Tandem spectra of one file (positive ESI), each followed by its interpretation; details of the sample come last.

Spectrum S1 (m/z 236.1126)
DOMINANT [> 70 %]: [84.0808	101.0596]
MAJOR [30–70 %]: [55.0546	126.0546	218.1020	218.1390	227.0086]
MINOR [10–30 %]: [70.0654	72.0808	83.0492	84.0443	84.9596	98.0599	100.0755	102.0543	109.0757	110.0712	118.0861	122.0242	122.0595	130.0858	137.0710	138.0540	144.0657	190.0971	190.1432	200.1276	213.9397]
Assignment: Ion C9H18NO6+, likely [M+H]+ of C9H17NO6; structure open. (p = 0.94). tR 0.3 min.
Chance of each structure for C9H17NO6 [M+H]+: CCC(=O)NC1C(O)OC(CO)C(O)C1O, p=0.18; COC1C(O)C(CO)OC(O)C1NC(C)=O, p=0.10; COC1C(CO)OC(O)C(NC(C)=O)C1O, p=0.04; CCC(=O)NC(C=O)C(O)C(O)C(O)CO, p=0.03; none of these, p=0.65
Annotated peaks: 218.1020 C9H16NO5+ (H2O lost); 144.0657 C6H10NO3+ (C3H8O3 lost); 138.0540 C7H8NO2+ (C2H10O4 lost); 130.0858 C6H12NO2+ (C3H6O4 lost); 126.0546 C6H8NO2+ (C3H10O4 lost); 122.0595 C7H8NO+ (C2H10O5 lost); 122.0242 C6H4NO2+ (C3H14O4 lost); 118.0861 C5H12NO2+ (C4H6O4 lost); 102.0543 C4H8NO2+ (C5H10O4 lost); 101.0596 C5H9O2+ (C4H9NO4 lost); 100.0755 C5H10NO+ (C4H8O5 lost); 98.0599 C5H8NO+ (C4H10O5 lost); 84.0808 C5H10N+ (C4H8O6 lost); 84.0443 C4H6NO+ (C5H12O5 lost); 83.0492 C5H7O+ (C4H11NO5 lost); 72.0808 C4H10N+ (C5H8O6 lost); 70.0654 C4H8N+ (C5H10O6 lost); 55.0546 C4H7+ (C5H11NO6 lost)

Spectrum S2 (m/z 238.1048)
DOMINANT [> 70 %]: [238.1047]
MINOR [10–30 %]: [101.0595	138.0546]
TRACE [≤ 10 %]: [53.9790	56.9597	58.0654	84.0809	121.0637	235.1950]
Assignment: Ion formula C10H17NNaO4+; adduct and structure open. Class: Carboxylic acids and derivatives. Another ion of the same compound would help confirm this. (p = 0.90). tR 0.6 min.
Annotated peaks: 238.1047 C10H17NNaO4+ (precursor); 138.0546 C7H8NO2+ (C3H9NaO2 lost); 121.0637 C8H9O+ (C2H8NNaO3 lost); 101.0595 C5H9O2+ (C5H8NNaO2 lost); 84.0809 C5H10N+ (C5H7NaO4 lost); 58.0654 C3H8N+ (C7H9NaO4 lost)

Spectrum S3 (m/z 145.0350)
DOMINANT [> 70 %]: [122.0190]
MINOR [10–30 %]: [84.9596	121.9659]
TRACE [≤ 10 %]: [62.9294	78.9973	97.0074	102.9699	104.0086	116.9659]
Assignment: No confident match or formula. tR 2.0 min.

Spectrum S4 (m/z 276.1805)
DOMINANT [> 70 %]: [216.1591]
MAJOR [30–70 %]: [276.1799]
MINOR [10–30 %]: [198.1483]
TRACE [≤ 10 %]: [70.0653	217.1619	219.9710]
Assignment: Ion C13H26NO5+, likely [M+H]+ of C13H25NO5; structure open. (p = 0.95). tR 2.3 min.
Annotated peaks: 276.1799 C13H26NO5+ (precursor); 216.1591 C11H22NO3+ (C2H4O2 lost); 198.1483 C11H20NO2+ (C2H6O3 lost); 70.0653 C4H8N+

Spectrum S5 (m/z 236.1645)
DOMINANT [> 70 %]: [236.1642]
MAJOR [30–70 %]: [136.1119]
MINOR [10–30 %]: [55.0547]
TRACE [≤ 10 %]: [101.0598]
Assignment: Ion formula C14H22NO2+; adduct and structure open. (p = 1.00). tR 2.5 min.
Annotated peaks: 236.1642 C14H22NO2+ (precursor); 136.1119 C9H14N+ (C5H8O2 lost); 101.0598 C5H9O2+ (C9H13N lost); 55.0547 C4H7+ (C10H15NO2 lost)

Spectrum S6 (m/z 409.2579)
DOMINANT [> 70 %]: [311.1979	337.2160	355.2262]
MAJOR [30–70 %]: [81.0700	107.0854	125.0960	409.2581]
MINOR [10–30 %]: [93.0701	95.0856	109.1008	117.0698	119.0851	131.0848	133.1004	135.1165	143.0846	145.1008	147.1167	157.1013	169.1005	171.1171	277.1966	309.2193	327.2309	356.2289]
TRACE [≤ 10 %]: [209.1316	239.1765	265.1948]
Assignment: Ion C23H37O6+, likely [M+H]+ of C23H36O6; structure open. Class: Steroids and steroid derivatives. (p = 0.91). tR 2.8 min.
Annotated peaks: 409.2581 C23H37O6+ (precursor); 355.2262 C23H31O3+ (3 H2O lost); 337.2160 C23H29O2+ (H8O4 lost); 327.2309 C22H31O2+ (CH6O4 lost); 265.1948 C20H25+ (C3H12O6 lost); 209.1316 C16H17+; 171.1171 C13H15+; 169.1005 C13H13+; 157.1013 C12H13+; 147.1167 C11H15+; 145.1008 C11H13+; 143.0846 C11H11+; 135.1165 C10H15+; 133.1004 C10H13+; 131.0848 C10H11+; 125.0960 C8H13O+; 119.0851 C9H11+; 117.0698 C9H9+; 109.1008 C8H13+; 107.0854 C8H11+; 95.0856 C7H11+; 93.0701 C7H9+; 81.0700 C6H9+

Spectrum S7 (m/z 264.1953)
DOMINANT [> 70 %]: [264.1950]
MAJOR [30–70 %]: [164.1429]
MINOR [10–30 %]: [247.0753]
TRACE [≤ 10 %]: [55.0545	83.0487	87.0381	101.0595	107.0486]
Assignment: Ion formula C16H26NO2+; adduct and structure open. (p = 0.99). tR 3.2 min.
Annotated peaks: 264.1950 C16H26NO2+ (precursor); 164.1429 C11H18N+ (C5H8O2 lost); 107.0486 C7H7O+ (C9H19NO lost); 101.0595 C5H9O2+ (C11H17N lost); 83.0487 C5H7O+ (C11H19NO lost); 55.0545 C4H7+

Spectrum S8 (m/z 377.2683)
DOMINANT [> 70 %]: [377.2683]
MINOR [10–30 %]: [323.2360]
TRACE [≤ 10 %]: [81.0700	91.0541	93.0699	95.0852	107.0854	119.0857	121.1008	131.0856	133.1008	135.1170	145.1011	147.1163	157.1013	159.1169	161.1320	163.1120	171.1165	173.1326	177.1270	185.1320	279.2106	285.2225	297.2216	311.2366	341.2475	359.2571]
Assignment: Ion C23H37O4+, likely [M+H]+ of C23H36O4; structure open. (p = 0.81). tR 3.6 min.
Annotated peaks: 377.2683 C23H37O4+ (precursor); 359.2571 C23H35O3+ (H2O lost); 341.2475 C23H33O2+ (2 H2O lost); 323.2360 C23H31O+ (3 H2O lost); 311.2366 C22H31O+ (CH6O3 lost); 297.2216 C21H29O+ (C2H8O3 lost); 279.2106 C21H27+ (C2H10O4 lost); 185.1320 C14H17+ (C9H20O4 lost); 177.1270 C12H17O+; 173.1326 C13H17+; 171.1165 C13H15+; 163.1120 C11H15O+; 161.1320 C12H17+; 159.1169 C12H15+; 157.1013 C12H13+; 147.1163 C11H15+; 145.1011 C11H13+; 135.1170 C10H15+; 133.1008 C10H13+; 131.0856 C10H11+; 121.1008 C9H13+; 119.0857 C9H11+; 107.0854 C8H11+; 95.0852 C7H11+; 93.0699 C7H9+; 91.0541 C7H7+; 81.0700 C6H9+

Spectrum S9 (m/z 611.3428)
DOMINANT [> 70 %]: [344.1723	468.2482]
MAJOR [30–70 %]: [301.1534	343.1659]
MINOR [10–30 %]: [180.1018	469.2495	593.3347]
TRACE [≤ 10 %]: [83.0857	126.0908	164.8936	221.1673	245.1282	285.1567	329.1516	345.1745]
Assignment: Ion C33H47N4O7+, likely [M+H]+ of C33H46N4O7; structure open. Class: Tetrapyrroles and derivatives. (p = 0.96). tR 3.7 min.
Annotated peaks: 468.2482 C26H34N3O5+ (C7H13NO2 lost); 344.1723 C19H24N2O4+•; 343.1659 C19H23N2O4+; 301.1534 C17H21N2O3+; 245.1282 C14H17N2O2+; 180.1018 C10H14NO2+; 126.0908 C7H12NO+; 83.0857 C6H11+

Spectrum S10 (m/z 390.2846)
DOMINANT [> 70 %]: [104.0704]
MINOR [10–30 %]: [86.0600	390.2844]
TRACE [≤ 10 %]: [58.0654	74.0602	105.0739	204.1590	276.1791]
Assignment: Precursor ion composition C20H40NO6+; no structure assigned. tR 3.8 min.
Annotated peaks: 390.2844 C20H40NO6+ (precursor); 276.1791 C13H26NO5+ (C7H14O lost); 204.1590 C10H22NO3+ (C10H18O3 lost); 104.0704 C4H10NO2+; 86.0600 C4H8NO+

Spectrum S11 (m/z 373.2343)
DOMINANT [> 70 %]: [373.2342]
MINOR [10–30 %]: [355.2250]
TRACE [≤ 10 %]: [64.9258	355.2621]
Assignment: Ion formula C21H34NaO4+; adduct and structure open. (p = 0.95). tR 3.8 min.
Chance of each structure for C21H34O4 [M+Na]+: CCCCCC(C)(O)C=CC1CCC(=O)C1CC=CCCCC(=O)O, p=0.22; CCCCCC(C)(O)C=CC1C(O)=CC(O)C1CC=CCCCC=O, p=0.07; none of these, p=0.71
Annotated peaks: 373.2342 C21H34NaO4+ (precursor); 355.2250 C21H32NaO3+ (H2O lost)

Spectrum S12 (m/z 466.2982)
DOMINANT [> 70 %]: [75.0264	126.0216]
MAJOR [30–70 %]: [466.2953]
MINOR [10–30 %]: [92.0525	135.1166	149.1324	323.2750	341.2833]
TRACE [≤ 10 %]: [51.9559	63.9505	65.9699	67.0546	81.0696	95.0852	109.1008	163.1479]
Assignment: [M+H-H2O]+ of C26H45NO5S: Taurolithocholic acid, CC(CCC(=O)NCCS(=O)(=O)O)C1CCC2C3CCC4CC(O)CCC4(C)C3CCC12C, or an isomer much like it. Class: Steroids and steroid derivatives. (p = 0.95). tR 5.2 min.
Chance of each structure for C26H45NO5S [M+H-H2O]+: Taurolithocholic acid, CC(CCC(=O)NCCS(=O)(=O)O)C1CCC2C3CCC4CC(O)CCC4(C)C3CCC12C, p=0.39; CC(CCC(=O)NCCS(=O)(=O)O)C1CCC2C3CCC4CC(O)CCC4(C)C3CC(C)C12, p=0.03; none of these, p=0.58
Annotated peaks: 466.2953 C26H44NO4S+ (precursor); 341.2833 C24H37O+ (C2H7NO3S lost); 323.2750 C21H39S+ (C5H5NO4 lost); 163.1479 C12H19+; 149.1324 C11H17+; 135.1166 C10H15+; 126.0216 C2H8NO3S+; 109.1008 C8H13+; 95.0852 C7H11+; 92.0525 C3H10NS+; 81.0696 C6H9+; 75.0264 C3H7S+; 67.0546 C5H7+

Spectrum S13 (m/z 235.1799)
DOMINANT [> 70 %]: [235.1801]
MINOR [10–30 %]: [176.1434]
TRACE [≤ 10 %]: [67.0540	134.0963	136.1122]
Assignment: Ion formula C14H23N2O+; adduct and structure open. (p = 0.99). tR 11.7 min.
Chance of each structure for C14H22N2O [M+H]+: CC(=O)NCCCCNCCc1ccccc1, p=0.15; none of these, p=0.85
Annotated peaks: 235.1801 C14H23N2O+ (precursor); 176.1434 C12H18N+ (C2H5NO lost); 136.1122 C9H14N+ (C5H9NO lost); 134.0963 C9H12N+ (C5H11NO lost); 67.0540 C5H7+ (C9H16N2O lost)

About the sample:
Species: Rattus
Mass spectrometer: Q Exactive
Preparation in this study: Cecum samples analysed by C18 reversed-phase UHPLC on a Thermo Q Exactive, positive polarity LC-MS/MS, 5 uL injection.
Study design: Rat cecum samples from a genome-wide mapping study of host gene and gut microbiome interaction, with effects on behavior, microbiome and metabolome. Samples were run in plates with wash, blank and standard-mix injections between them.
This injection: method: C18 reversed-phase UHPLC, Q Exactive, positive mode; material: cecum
Study: SEED - Rat Cecum
